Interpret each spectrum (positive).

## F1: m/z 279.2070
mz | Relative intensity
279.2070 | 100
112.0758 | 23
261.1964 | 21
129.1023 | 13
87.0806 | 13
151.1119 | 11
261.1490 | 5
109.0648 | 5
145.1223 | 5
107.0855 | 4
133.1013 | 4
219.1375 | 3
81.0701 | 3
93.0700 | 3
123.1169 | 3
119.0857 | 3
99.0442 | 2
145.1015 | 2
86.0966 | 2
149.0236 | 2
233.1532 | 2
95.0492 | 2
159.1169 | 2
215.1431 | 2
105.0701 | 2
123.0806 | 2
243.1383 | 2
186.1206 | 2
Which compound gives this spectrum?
Ion C16H27N2O2+; neutral C16H26N2O2, RDBE 5; structure open. Observed at 6.8 min.
Annotated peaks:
  279.2070: C16H27N2O2+ precursor
  261.1964: C16H25N2O+ loss of H2O
  233.1532: C15H21O2+ loss of CH6N2
  219.1375: C14H19O2+ loss of C2H8N2
  215.1431: C15H19O+ loss of CH8N2O
  159.1169: C12H15+
  151.1119: C10H15O+
  145.1223: C8H17O2+
  145.1015: C11H13+
  133.1013: C10H13+
  129.1023: C6H13N2O+
  123.1169: C9H15+
  123.0806: C8H11O+
  119.0857: C9H11+
  112.0758: C6H10NO+
  109.0648: C7H9O+
  107.0855: C8H11+
  105.0701: C8H9+
  99.0442: C5H7O2+
  95.0492: C6H7O+
  93.0700: C7H9+
  87.0806: C5H11O+
  86.0966: C5H12N+
  81.0701: C6H9+

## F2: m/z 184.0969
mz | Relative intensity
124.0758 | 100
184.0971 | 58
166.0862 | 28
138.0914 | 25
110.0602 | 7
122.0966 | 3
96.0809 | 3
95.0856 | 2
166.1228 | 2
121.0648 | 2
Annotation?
Ion C9H14NO3+, likely [M+H]+ of C9H13NO3; structure open. Confidence 0.91. Observed at 4.1 min.
Ranked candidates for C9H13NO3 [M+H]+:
  CC1(C)OC(=O)C2C(=O)NCCC21 0.07
  O=C(O)CC12CCCN1C(=O)CC2 (in silico) 0.04
  not listed 0.89
Annotated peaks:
  184.0971: C9H14NO3+ precursor
  166.0862: C9H12NO2+ loss of H2O
  138.0914: C8H12NO+ loss of CH2O2
  124.0758: C7H10NO+ loss of C2H4O2
  110.0602: C6H8NO+ loss of C3H6O2

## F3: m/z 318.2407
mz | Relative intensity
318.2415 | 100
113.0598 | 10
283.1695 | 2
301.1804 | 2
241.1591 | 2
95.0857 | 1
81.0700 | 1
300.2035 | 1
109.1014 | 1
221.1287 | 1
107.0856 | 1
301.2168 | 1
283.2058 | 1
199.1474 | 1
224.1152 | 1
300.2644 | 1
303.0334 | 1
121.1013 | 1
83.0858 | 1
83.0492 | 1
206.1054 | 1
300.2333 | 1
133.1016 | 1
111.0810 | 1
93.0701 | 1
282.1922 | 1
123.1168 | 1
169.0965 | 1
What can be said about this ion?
Ion formula C18H33NNaO2+; adduct and structure open. This ion alone may not settle the call. Confidence 0.91. Observed at 10.4 min.
Annotated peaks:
  318.2415: C18H33NNaO2+ precursor
  199.1474: C15H19+
  133.1016: C10H13+
  123.1168: C9H15+
  121.1013: C9H13+
  113.0598: C6H9O2+
  111.0810: C7H11O+
  109.1014: C8H13+
  107.0856: C8H11+
  95.0857: C7H11+
  93.0701: C7H9+
  83.0858: C6H11+
  83.0492: C5H7O+
  81.0700: C6H9+

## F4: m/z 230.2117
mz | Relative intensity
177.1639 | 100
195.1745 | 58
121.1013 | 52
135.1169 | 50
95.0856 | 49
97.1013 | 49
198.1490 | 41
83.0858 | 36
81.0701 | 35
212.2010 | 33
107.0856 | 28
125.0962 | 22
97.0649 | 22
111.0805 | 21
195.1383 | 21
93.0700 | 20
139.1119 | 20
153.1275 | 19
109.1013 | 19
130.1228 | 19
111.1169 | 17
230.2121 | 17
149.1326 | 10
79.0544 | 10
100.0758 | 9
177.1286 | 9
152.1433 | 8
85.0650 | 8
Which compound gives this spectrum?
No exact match. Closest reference: delta-Tridecalactone, CCCCCCCCC1CCCC(=O)O1 ([M+H]+ 213.1849), shifted by +17.0265 (+H3N). Ion formula C13H28NO2+. The link is tentative. Observed at 7.6 min.
Annotated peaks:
  230.2121: C13H28NO2+ precursor
  212.2010: C13H26NO+ loss of H2O
  195.1745: C13H23O+ loss of H2O + NH3
  177.1639: C13H21+ loss of 2 H2O + NH3
  153.1275: C10H17O+ loss of C3H11NO
  152.1433: C10H18N+ loss of C3H10O2
  149.1326: C11H17+ loss of C2H11NO2
  135.1169: C10H15+ loss of C3H13NO2
  130.1228: C7H16NO+
  125.0962: C8H13O+
  121.1013: C9H13+
  111.1169: C8H15+
  109.1013: C8H13+
  107.0856: C8H11+
  97.1013: C7H13+
  95.0856: C7H11+
  93.0700: C7H9+
  83.0858: C6H11+
  81.0701: C6H9+

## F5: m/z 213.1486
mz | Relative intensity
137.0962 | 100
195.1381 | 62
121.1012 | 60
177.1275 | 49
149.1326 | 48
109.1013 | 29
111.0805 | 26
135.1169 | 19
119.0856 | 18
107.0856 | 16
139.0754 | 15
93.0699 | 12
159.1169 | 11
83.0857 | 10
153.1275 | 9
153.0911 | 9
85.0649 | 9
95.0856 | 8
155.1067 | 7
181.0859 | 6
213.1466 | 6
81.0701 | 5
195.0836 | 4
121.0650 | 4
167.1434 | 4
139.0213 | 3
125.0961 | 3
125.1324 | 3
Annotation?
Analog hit: gamma-Decalactone | CCCCCCC1CCC(=O)O1 | [M+H]+ | delta +42.0106 | +C2H2O. Formula C12H20O3, [M+H]+. The formula is firmer than the structure. Observed at 6.8 min.
Annotated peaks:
  213.1466: C12H21O3+ precursor
  195.1381: C12H19O2+ loss of H2O
  177.1275: C12H17O+ loss of 2 H2O
  155.1067: C9H15O2+ loss of C3H6O
  153.1275: C10H17O+ loss of C2H4O2
  153.0911: C9H13O2+ loss of C3H8O
  139.0754: C8H11O2+ loss of C4H10O
  137.0962: C9H13O+ loss of C3H8O2
  135.1169: C10H15+ loss of C2H6O3
  125.0961: C8H13O+ loss of C4H8O2
  119.0856: C9H11+ loss of C3H10O3
  111.0805: C7H11O+
  109.1013: C8H13+
  107.0856: C8H11+
  95.0856: C7H11+
  93.0699: C7H9+
  85.0649: C5H9O+
  83.0857: C6H11+
  81.0701: C6H9+

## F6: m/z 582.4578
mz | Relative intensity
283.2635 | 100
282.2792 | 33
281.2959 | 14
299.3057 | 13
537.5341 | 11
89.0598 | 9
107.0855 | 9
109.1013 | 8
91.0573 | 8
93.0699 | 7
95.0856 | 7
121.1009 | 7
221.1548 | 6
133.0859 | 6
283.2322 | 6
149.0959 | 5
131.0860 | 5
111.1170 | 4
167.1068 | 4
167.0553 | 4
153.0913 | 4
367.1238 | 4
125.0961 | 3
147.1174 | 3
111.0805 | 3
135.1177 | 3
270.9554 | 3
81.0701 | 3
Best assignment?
Ion formula C30H64NO9+; adduct and structure open. Confidence 0.92. Observed at 11.5 min.
Annotated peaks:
  283.2635: C18H35O2+
  282.2792: C18H36NO+
  221.1548: C14H21O2+
  167.1068: C10H15O2+
  167.0553: C5H11O6+
  149.0959: C10H13O+
  133.0859: C6H13O3+
  131.0860: C10H11+
  121.1009: C9H13+
  111.1170: C8H15+
  109.1013: C8H13+
  107.0855: C8H11+
  95.0856: C7H11+
  93.0699: C7H9+
  89.0598: C4H9O2+

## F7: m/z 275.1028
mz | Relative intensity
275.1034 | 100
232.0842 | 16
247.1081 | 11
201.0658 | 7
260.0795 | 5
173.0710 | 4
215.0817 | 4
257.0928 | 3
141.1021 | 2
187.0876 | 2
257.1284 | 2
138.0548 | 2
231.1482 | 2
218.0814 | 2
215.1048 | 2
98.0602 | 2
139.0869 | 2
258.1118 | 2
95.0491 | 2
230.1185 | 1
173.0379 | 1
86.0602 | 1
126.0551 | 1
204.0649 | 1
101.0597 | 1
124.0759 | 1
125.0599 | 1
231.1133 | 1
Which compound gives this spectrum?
Ion formula C14H15N2O4+; adduct and structure open. Confidence 0.96. Observed at 1.1 min.
Annotated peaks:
  275.1034: C14H15N2O4+ precursor
  260.0795: C13H12N2O4+•
  257.0928: C14H13N2O3+ loss of H2O
  247.1081: C13H15N2O3+ loss of CO
  232.0842: C12H12N2O3+•
  231.1133: C13H15N2O2+ loss of CO2
  218.0814: C12H12NO3+ loss of C2H3NO
  215.0817: C12H11N2O2+ loss of C2H4O2
  204.0649: C11H10NO3+ loss of C3H5NO
  201.0658: C11H9N2O2+ loss of C3H6O2
  187.0876: C11H11N2O+ loss of C3H4O3
  173.0710: C10H9N2O+
  139.0869: C7H11N2O+
  138.0548: C7H8NO2+
  126.0551: C6H8NO2+
  125.0599: C7H9O2+
  124.0759: C7H10NO+
  101.0597: C5H9O2+
  98.0602: C5H8NO+
  95.0491: C6H7O+
  86.0602: C4H8NO+

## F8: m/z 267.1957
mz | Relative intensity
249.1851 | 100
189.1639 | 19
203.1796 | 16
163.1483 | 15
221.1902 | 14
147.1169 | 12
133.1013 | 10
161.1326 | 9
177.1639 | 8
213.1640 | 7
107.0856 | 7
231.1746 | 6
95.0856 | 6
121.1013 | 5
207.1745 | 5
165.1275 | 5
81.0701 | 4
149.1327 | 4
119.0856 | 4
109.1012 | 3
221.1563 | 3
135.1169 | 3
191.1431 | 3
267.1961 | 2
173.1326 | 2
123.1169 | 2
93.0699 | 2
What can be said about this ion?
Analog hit: FA 18:2;O | [M+H]+ | delta -30.0470 | -C2H6. Likely C16H26O3, observed as [M+H]+. The formula is firmer than the structure. Observed at 9.1 min.
Annotated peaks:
  267.1961: C16H27O3+ precursor
  249.1851: C16H25O2+ loss of H2O
  231.1746: C16H23O+ loss of 2 H2O
  221.1902: C15H25O+ loss of CH2O2
  213.1640: C16H21+ loss of 3 H2O
  203.1796: C15H23+ loss of CH2O2 + H2O
  177.1639: C13H21+ loss of C3H6O3
  173.1326: C13H17+ loss of C3H10O3
  165.1275: C11H17O+
  163.1483: C12H19+
  161.1326: C12H17+
  149.1327: C11H17+
  147.1169: C11H15+
  135.1169: C10H15+
  133.1013: C10H13+
  123.1169: C9H15+
  121.1013: C9H13+
  119.0856: C9H11+
  109.1012: C8H13+
  107.0856: C8H11+
  95.0856: C7H11+
  93.0699: C7H9+
  81.0701: C6H9+

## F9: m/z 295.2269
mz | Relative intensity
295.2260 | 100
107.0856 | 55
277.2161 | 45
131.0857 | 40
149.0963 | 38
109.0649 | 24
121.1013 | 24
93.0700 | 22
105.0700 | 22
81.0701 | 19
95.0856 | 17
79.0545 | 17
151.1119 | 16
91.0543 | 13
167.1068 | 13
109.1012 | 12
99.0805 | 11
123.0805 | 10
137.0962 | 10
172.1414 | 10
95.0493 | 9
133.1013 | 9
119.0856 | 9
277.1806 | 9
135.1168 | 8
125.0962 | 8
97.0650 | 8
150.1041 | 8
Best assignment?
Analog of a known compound (CC1=C(CCC(C)CC(=O)O)C2(C)CCCC(C)(C)C2C(=O)C1); mass difference -26.0157, -C2H2. Likely C18H30O3, observed as [M+H]+. Reads as C2H2 fewer. The scaffold is a hypothesis. Observed at 9.1 min.
Annotated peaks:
  295.2260: C18H31O3+ precursor
  277.2161: C18H29O2+ loss of H2O
  167.1068: C10H15O2+
  151.1119: C10H15O+
  149.0963: C10H13O+
  137.0962: C9H13O+
  135.1168: C10H15+
  133.1013: C10H13+
  131.0857: C10H11+
  125.0962: C8H13O+
  123.0805: C8H11O+
  121.1013: C9H13+
  119.0856: C9H11+
  109.1012: C8H13+
  109.0649: C7H9O+
  107.0856: C8H11+
  105.0700: C8H9+
  97.0650: C6H9O+
  95.0856: C7H11+
  95.0493: C6H7O+
  93.0700: C7H9+
  91.0543: C7H7+
  81.0701: C6H9+
  79.0545: C6H7+

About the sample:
Source given for the study: environmental samples
Acquired on: Q Exactive
Study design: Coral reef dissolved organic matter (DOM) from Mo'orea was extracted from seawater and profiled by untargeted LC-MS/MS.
Material: seawater DOM (PPL extract)
Setting: coral reef, Mo'orea
Method: Q Exactive LC-MS/MS, PPL extract
Dataset: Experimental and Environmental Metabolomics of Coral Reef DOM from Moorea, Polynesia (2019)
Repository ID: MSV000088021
